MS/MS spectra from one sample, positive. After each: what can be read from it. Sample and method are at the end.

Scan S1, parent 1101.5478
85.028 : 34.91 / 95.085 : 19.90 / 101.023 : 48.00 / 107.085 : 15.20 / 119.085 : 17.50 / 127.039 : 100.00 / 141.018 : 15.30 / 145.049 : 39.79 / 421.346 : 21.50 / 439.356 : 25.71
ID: Ion formula C54H85O23+; adduct and structure open. Estimated probability 0.99. CE 27.5.
Annotated peaks: 85.028 C4H5O2+ | 95.085 C7H11+ | 101.023 C4H5O3+ | 107.085 C8H11+ | 119.085 C9H11+ | 127.039 C6H7O3+ | 141.018 C6H5O4+ | 145.049 C6H9O4+ | 421.346 C30H45O+ | 439.356 C30H47O2+

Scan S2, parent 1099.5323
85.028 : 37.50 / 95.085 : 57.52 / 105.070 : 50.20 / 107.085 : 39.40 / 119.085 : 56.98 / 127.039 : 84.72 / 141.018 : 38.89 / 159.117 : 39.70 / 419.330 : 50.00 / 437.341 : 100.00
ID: Ion formula C54H83O23+; adduct and structure open. Estimated probability 0.93. CE 27.5.
Annotated peaks: 85.028 C4H5O2+ | 95.085 C7H11+ | 105.070 C8H9+ | 107.085 C8H11+ | 119.085 C9H11+ | 127.039 C6H7O3+ | 141.018 C6H5O4+ | 159.117 C12H15+ | 419.330 C30H43O+ | 437.341 C30H45O2+

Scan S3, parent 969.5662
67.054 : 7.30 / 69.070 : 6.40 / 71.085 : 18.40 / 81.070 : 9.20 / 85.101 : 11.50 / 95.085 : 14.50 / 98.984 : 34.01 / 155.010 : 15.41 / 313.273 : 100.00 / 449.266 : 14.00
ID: Ion formula C44H91O18P2+; adduct and structure open. Estimated probability 0.92. CE 27.5.
Annotated peaks: 67.054 C5H7+ | 69.070 C5H9+ | 71.085 C5H11+ | 81.070 C6H9+ | 85.101 C6H13+ | 95.085 C7H11+ | 98.984 H4O4P+ | 155.010 C3H8O5P+ | 313.273 C19H37O3+ | 449.266 C22H42O7P+

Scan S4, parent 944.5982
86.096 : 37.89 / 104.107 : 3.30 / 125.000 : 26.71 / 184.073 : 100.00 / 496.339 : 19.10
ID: No annotation. CE 27.5.

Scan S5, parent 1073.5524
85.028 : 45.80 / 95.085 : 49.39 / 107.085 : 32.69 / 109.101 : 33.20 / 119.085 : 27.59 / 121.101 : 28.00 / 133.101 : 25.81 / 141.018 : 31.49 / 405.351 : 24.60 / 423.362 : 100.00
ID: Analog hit: a known compound | CC1(C)CCC2(COC3OC(CO)C(O)C(O)C3O)C(O)CC3(C)C(=CCC4C5(C)CCC(OC6OC(COC7OC(COC8OCC(O)C(O)C8O)C(O)C(O)C7O)C(O)C(O)C6O)C(C)(C)C5CCC43C)C2C1 | [M+H]+ | delta -4.0313 | -H4. (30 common, 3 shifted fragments) Formula C53H84O22, [M+H]+. The formula is firmer than the structure. CE 27.5.
Annotated peaks: 85.028 C4H5O2+ | 95.085 C7H11+ | 107.085 C8H11+ | 109.101 C8H13+ | 119.085 C9H11+ | 121.101 C9H13+ | 133.101 C10H13+ | 141.018 C6H5O4+ | 423.362 C30H47O+

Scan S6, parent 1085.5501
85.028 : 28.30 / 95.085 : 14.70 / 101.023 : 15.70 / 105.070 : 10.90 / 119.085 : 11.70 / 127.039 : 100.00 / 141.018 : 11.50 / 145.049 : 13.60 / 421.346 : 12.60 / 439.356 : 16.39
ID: Ion formula C54H85O22+; adduct and structure open. Estimated probability 0.99. CE 27.5.
Annotated peaks: 85.028 C4H5O2+ | 95.085 C7H11+ | 101.023 C4H5O3+ | 105.070 C8H9+ | 119.085 C9H11+ | 127.039 C6H7O3+ | 141.018 C6H5O4+ | 145.049 C6H9O4+ | 421.346 C30H45O+ | 439.356 C30H47O2+

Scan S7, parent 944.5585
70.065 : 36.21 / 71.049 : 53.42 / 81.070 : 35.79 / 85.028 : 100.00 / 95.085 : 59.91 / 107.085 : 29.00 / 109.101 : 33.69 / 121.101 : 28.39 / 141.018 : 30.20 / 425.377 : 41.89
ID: Ion formula C48H82NO17+; adduct and structure open. Class: Organooxygen compounds. Estimated probability 1.00. CE 27.5.
Annotated peaks: 71.049 C4H7O+ | 81.070 C6H9+ | 85.028 C4H5O2+ | 95.085 C7H11+ | 107.085 C8H11+ | 109.101 C8H13+ | 121.101 C9H13+ | 141.018 C6H5O4+ | 425.377 C30H49O+

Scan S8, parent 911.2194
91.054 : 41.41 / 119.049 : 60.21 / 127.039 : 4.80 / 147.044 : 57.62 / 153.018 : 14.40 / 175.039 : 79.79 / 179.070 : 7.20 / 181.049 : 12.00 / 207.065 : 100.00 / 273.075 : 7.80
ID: Not annotated. CE 27.5.

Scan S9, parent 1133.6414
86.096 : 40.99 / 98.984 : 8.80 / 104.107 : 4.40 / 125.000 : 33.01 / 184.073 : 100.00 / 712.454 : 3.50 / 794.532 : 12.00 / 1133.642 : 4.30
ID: Unassigned. CE 27.5.

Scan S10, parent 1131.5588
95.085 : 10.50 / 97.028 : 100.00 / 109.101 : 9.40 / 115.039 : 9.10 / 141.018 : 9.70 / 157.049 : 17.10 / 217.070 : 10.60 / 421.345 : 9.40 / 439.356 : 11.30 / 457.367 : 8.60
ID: Ion C55H87O24+, likely [M+H]+ of C55H86O24; structure open. Estimated probability 0.94. CE 27.5.
Annotated peaks: 95.085 C7H11+ | 97.028 C5H5O2+ | 109.101 C8H13+ | 115.039 C5H7O3+ | 141.018 C6H5O4+ | 157.049 C7H9O4+ | 217.070 C9H13O6+ | 421.345 C30H45O+ | 439.356 C30H47O2+ | 457.367 C30H49O3+

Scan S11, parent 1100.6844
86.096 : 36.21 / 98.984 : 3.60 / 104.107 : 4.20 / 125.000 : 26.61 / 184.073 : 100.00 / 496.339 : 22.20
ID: No annotation. CE 27.5.

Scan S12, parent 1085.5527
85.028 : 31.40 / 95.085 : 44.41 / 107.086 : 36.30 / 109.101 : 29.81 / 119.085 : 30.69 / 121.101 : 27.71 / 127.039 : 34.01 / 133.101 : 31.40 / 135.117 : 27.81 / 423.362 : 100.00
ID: Ion formula C54H85O22+; adduct and structure open. Estimated probability 0.96. CE 27.5.
Annotated peaks: 85.028 C4H5O2+ | 95.085 C7H11+ | 107.086 C8H11+ | 109.101 C8H13+ | 119.085 C9H11+ | 121.101 C9H13+ | 127.039 C6H7O3+ | 133.101 C10H13+ | 135.117 C10H15+ | 423.362 C30H47O+

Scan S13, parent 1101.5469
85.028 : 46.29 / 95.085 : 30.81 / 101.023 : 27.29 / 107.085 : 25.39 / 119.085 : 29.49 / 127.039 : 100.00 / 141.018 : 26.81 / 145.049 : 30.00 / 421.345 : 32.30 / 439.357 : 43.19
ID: Ion formula C54H85O23+; adduct and structure open. Estimated probability 0.99. CE 27.5.
Annotated peaks: 85.028 C4H5O2+ | 95.085 C7H11+ | 101.023 C4H5O3+ | 107.085 C8H11+ | 119.085 C9H11+ | 127.039 C6H7O3+ | 141.018 C6H5O4+ | 145.049 C6H9O4+ | 421.345 C30H45O+ | 439.357 C30H47O2+

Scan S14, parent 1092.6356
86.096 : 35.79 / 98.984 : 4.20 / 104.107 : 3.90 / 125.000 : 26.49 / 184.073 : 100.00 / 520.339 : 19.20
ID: Unknown. CE 27.5.

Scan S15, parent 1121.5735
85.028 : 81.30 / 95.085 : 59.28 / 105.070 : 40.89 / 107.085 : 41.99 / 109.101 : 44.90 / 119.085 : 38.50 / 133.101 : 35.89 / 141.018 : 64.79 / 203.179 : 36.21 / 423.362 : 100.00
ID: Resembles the [M+H]+ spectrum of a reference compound (CC1(C)CCC2(COC3OC(CO)C(O)C(O)C3O)C(O)CC3(C)C(=CCC4C5(C)CCC(OC6OC(COC7OC(COC8OCC(O)C(O)C8O)C(O)C(O)C7O)C(O)C(O)C6O)C(C)(C)C5CCC43C)C2C1, m/z 1077.5840); the precursor differs by +CO2. (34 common, 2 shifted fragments) So [M+H]+ of C54H88O24. Probably a carboxyl group added; the site is not known. The scaffold is a hypothesis. CE 27.5.
Annotated peaks: 85.028 C4H5O2+ | 95.085 C7H11+ | 105.070 C8H9+ | 107.085 C8H11+ | 109.101 C8H13+ | 119.085 C9H11+ | 133.101 C10H13+ | 141.018 C6H5O4+ | 203.179 C15H23+ | 423.362 C30H47O+

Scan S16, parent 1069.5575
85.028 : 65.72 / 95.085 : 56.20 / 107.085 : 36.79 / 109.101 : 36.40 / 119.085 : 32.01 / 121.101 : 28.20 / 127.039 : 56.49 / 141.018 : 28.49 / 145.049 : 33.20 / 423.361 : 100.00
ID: Soyasaponin bg, CC1=C(O)C(=O)CC(OC2CC(C)(C)CC3C4=CCC5C6(C)CCC(OC7OC(C(=O)O)C(O)C(O)C7OC7OC(CO)C(O)C(O)C7OC7OC(C)C(O)C(O)C7O)C(C)(CO)C6CCC5(C)C4(C)CCC23C)O1 or a close isomer (C54H84O21, [M+H]+). Estimated probability 0.90. CE 27.5.
Annotated peaks: 85.028 C4H5O2+ | 95.085 C7H11+ | 107.085 C8H11+ | 109.101 C8H13+ | 119.085 C9H11+ | 121.101 C9H13+ | 127.039 C6H7O3+ | 141.018 C6H5O4+ | 145.049 C6H9O4+ | 423.361 C30H47O+
Chance of each structure: Soyasaponin bg, CC1=C(O)C(=O)CC(OC2CC(C)(C)CC3C4=CCC5C6(C)CCC(OC7OC(C(=O)O)C(O)C(O)C7OC7OC(CO)C(O)C(O)C7OC7OC(C)C(O)C(O)C7O)C(C)(CO)C6CCC5(C)C4(C)CCC23C)O1 as [M+H]+ (0.22) | Primulic acid, CC1OC(OC2C(OC3CCC4(C)C(CCC5(C)C4CC=C4C6CC(C)(C)CCC6(CO)C(O)CC45C)C3(C)C)OC(C(=O)O)C(OC3OC(COC4OC(CO)C(O)C(O)C4O)C(O)C(O)C3O)C2O)C(O)C(O)C1O as [M+H-2H2O]+ (0.03) | other (0.75)

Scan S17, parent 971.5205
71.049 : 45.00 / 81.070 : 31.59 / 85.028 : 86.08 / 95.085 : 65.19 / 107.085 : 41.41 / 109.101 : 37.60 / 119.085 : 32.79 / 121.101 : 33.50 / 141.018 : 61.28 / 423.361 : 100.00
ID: Ion C49H79O19+, likely [M+H]+ of C49H78O19; structure open. Estimated probability 0.91. CE 27.5.
Annotated peaks: 71.049 C4H7O+ | 81.070 C6H9+ | 85.028 C4H5O2+ | 95.085 C7H11+ | 107.085 C8H11+ | 109.101 C8H13+ | 119.085 C9H11+ | 121.101 C9H13+ | 141.018 C6H5O4+ | 423.361 C30H47O+

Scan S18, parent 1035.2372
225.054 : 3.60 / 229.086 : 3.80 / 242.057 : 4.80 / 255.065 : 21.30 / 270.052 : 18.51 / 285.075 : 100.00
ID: Not annotated. CE 27.5.

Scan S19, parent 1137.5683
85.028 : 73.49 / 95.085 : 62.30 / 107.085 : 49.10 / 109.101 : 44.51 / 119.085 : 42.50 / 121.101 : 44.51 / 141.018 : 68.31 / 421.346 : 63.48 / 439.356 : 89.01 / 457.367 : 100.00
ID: Ion C54H89O25+, likely [M+H]+ of C54H88O25; structure open. Estimated probability 0.92. CE 27.5.
Annotated peaks: 85.028 C4H5O2+ | 95.085 C7H11+ | 107.085 C8H11+ | 109.101 C8H13+ | 119.085 C9H11+ | 121.101 C9H13+ | 141.018 C6H5O4+ | 421.346 C30H45O+ | 439.356 C30H47O2+ | 457.367 C30H49O3+

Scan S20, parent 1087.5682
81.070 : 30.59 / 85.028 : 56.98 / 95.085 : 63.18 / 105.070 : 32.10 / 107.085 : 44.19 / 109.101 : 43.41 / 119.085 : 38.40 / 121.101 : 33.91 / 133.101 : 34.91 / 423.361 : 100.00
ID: Ion formula C54H87O22+; adduct and structure open. Estimated probability 0.99. CE 27.5.
Annotated peaks: 81.070 C6H9+ | 85.028 C4H5O2+ | 95.085 C7H11+ | 105.070 C8H9+ | 107.085 C8H11+ | 109.101 C8H13+ | 119.085 C9H11+ | 121.101 C9H13+ | 133.101 C10H13+ | 423.361 C30H47O+

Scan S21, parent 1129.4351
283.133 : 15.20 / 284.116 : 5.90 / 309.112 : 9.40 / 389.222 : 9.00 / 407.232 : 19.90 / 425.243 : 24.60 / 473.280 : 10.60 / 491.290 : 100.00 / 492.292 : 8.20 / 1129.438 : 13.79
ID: Unassigned. CE 27.5.

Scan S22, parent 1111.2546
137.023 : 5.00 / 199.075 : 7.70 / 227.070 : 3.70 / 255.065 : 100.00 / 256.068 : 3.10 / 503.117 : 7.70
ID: Unknown. CE 27.5.

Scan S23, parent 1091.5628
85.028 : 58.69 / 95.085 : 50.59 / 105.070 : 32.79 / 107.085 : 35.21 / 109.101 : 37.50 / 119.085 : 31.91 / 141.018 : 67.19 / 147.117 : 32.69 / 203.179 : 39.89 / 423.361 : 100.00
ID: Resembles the [M+H]+ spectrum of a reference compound (CC1(C)CC2C3=CCC4C5(C)CCC(OC6OC(C(=O)O)C(O)C(O)C6OC6OC(CO)C(O)C(O)C6O)C(C)(CO)C5CCC4(C)C3(C)CCC2(C)C(OC2OCC(O)C(OC3OC(CO)C(O)C(O)C3O)C2O)C1O, m/z 1107.5582); the precursor differs by -O. 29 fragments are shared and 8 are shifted. Ion C53H87O23+, neutral C53H86O23. Likely change: one oxygen fewer (a deoxy form). The formula is firmer than the structure. CE 27.5.
Annotated peaks: 85.028 C4H5O2+ | 95.085 C7H11+ | 105.070 C8H9+ | 107.085 C8H11+ | 109.101 C8H13+ | 119.085 C9H11+ | 141.018 C6H5O4+ | 147.117 C11H15+ | 203.179 C15H23+ | 423.361 C30H47O+

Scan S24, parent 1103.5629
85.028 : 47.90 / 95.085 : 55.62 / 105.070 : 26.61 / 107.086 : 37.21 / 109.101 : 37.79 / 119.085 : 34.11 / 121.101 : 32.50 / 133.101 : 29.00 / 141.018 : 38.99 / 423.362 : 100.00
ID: Ion formula C54H87O23+; adduct and structure open. Estimated probability 0.98. CE 27.5.
Annotated peaks: 85.028 C4H5O2+ | 95.085 C7H11+ | 105.070 C8H9+ | 107.086 C8H11+ | 109.101 C8H13+ | 119.085 C9H11+ | 121.101 C9H13+ | 133.101 C10H13+ | 141.018 C6H5O4+ | 423.362 C30H47O+

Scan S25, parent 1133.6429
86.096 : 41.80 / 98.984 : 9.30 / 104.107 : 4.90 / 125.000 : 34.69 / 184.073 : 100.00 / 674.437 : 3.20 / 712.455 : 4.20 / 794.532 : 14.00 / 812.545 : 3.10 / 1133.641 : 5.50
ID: Unknown. CE 27.5.

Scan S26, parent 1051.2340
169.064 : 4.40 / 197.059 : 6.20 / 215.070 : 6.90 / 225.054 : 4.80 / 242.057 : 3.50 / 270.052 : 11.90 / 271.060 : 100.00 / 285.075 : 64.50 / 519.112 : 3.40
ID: Unassigned. CE 27.5.

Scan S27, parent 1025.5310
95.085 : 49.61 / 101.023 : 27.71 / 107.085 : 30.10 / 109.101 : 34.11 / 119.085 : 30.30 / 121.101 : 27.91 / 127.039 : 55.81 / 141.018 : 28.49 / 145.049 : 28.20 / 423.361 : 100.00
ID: Ion formula C52H81O20+; adduct and structure open. Estimated probability 0.98. CE 27.5.
Annotated peaks: 95.085 C7H11+ | 101.023 C4H5O3+ | 107.085 C8H11+ | 109.101 C8H13+ | 119.085 C9H11+ | 121.101 C9H13+ | 127.039 C6H7O3+ | 141.018 C6H5O4+ | 145.049 C6H9O4+ | 423.361 C30H47O+

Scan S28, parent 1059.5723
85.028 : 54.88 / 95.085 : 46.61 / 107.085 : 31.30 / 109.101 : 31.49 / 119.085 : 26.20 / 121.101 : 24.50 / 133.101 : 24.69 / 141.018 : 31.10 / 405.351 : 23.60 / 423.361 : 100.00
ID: Ion formula C53H87O21+; adduct and structure open. Estimated probability 0.99. CE 27.5.
Annotated peaks: 85.028 C4H5O2+ | 95.085 C7H11+ | 107.085 C8H11+ | 109.101 C8H13+ | 119.085 C9H11+ | 121.101 C9H13+ | 133.101 C10H13+ | 141.018 C6H5O4+ | 405.351 C30H45+ | 423.361 C30H47O+

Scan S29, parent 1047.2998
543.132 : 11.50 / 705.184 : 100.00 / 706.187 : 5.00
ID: No confident match or formula. CE 27.5.

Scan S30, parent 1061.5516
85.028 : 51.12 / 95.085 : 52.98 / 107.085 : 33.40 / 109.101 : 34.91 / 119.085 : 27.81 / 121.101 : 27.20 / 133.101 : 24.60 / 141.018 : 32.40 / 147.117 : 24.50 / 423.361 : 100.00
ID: Ion formula C52H85O22+; adduct and structure open. Estimated probability 1.00. CE 27.5.
Annotated peaks: 85.028 C4H5O2+ | 95.085 C7H11+ | 107.085 C8H11+ | 109.101 C8H13+ | 119.085 C9H11+ | 121.101 C9H13+ | 133.101 C10H13+ | 141.018 C6H5O4+ | 147.117 C11H15+ | 423.361 C30H47O+

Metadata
Organism listed for the study: Glycine max
MS platform: Q Exactive
Project: Reference metabolome of Glycine max, several tissues, redundant spectra removed
